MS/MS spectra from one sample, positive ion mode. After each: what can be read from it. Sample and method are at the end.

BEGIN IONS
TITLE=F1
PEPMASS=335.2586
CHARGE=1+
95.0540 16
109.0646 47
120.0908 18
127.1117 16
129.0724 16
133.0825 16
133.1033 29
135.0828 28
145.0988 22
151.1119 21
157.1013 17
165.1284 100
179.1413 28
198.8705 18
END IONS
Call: The ion is C21H35O3+. tR 8.1 min.
Peak assignments: m/z 109.0646 C7H9O+ | m/z 127.1117 C8H15O+ | m/z 151.1119 C10H15O+ | m/z 157.1013 C12H13+ | m/z 165.1284 C11H17O+ | m/z 179.1413 C12H19O+

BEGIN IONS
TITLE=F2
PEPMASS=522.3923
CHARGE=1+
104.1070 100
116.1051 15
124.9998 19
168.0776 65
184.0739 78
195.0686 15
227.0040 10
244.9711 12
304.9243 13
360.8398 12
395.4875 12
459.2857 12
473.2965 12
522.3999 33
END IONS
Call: The ion is C27H57NO6P+. tR 7.1 min.
Peak assignments: m/z 104.1070 C5H14NO+ | m/z 116.1051 C6H14NO+ | m/z 124.9998 C2H6O4P+ | m/z 168.0776 C5H15NO3P+

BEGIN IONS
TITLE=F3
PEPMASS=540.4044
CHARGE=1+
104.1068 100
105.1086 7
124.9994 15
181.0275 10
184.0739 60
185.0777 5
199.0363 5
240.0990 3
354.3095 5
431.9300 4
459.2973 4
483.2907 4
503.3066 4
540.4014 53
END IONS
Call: C27H59NO7P+; most likely C27H58NO7P as [M+H]+. No structure assigned. tR 6.7 min.
Peak assignments: m/z 104.1068 C5H14NO+ | m/z 124.9994 C2H6O4P+ | m/z 540.4014 C27H59NO7P+ (precursor)
Structure candidates for C27H58NO7P [M+H]+, most likely first: CCCCCCCCCCCCCCCCC(COCC(O)COP(=O)([O-])OCC[N+](C)(C)C)OC (in silico) (12%) | CCCCCCCCCCCCCCCCCC(O)COCC(O)COP(=O)([O-])OCC[N+](C)(C)C (in silico) (4%) | other (84%)

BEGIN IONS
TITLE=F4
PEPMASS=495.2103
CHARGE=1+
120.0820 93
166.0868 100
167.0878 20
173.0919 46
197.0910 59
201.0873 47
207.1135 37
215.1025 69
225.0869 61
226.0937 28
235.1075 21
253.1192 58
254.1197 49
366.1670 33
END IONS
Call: C22H31N4O9+; most likely C22H30N4O9 as [M+H]+. No structure assigned. tR 2.9 min.
Peak assignments: m/z 120.0820 C8H10N+ | m/z 166.0868 C9H12NO2+ | m/z 173.0919 C7H13N2O3+ | m/z 197.0910 C9H13N2O3+ | m/z 201.0873 C8H13N2O4+ | m/z 207.1135 C11H15N2O2+ | m/z 215.1025 C9H15N2O4+ | m/z 225.0869 C10H13N2O4+ | m/z 235.1075 C12H15N2O3+ | m/z 366.1670 C17H24N3O6+
Structure candidates for C22H30N4O9 [M+H]+, most likely first: NC(CCC(=O)O)C(=O)N1CC(O)CC1C(=O)NC(CO)C(=O)NC(Cc1ccccc1)C(=O)O (in silico) (12%) | other (88%)

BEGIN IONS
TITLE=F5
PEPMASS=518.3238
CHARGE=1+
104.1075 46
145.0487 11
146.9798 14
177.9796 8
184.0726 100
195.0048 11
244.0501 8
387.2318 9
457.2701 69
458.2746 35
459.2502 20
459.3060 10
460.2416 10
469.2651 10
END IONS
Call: The ion is C24H50NNaO7P+. Another ion of the same compound would help confirm this. tR 6.3 min.
Peak assignments: m/z 104.1075 C5H14NO+ | m/z 145.0487 C6H9O4+ | m/z 457.2701 C22H43NaO6P+ loss of C2H7NO | m/z 459.2502 C21H41NaO7P+ loss of C3H9N | m/z 460.2416 C20H40NNaO7P+ loss of C4H10

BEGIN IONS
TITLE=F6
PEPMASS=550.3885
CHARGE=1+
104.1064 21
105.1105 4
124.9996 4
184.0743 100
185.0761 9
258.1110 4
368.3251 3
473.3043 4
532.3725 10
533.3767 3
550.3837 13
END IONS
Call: [M+H]+ of LPC 20:1, C28H56NO7P. tR 6.9 min.
Peak assignments: m/z 104.1064 C5H14NO+ | m/z 532.3725 C28H55NO6P+ loss of H2O | m/z 550.3837 C28H57NO7P+ (precursor)

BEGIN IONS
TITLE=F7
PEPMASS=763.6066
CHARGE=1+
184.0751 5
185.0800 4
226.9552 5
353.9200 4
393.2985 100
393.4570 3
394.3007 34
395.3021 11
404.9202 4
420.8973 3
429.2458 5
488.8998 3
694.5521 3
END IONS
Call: The ion is C44H84NaO8+. Class: Fatty Acyls. tR 9.2 min.

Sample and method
Source given for the study: Scleractinia
MS platform: maXis
Preparation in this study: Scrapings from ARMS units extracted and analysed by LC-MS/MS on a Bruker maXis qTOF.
Study design: Scrapings from autonomous reef monitoring structures (ARMS) deployed around Papua New Guinea along a known pH gradient were profiled by LC-MS. The study aims to relate the metabolomes of the reef communities to the pH gradient.
Method: maXis qTOF LC-MS
Setting: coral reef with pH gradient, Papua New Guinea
Material: ARMS unit scrapings
Study: Papua New Guinea pH gradient ARMS
Keywords: marine, coral, ARMS
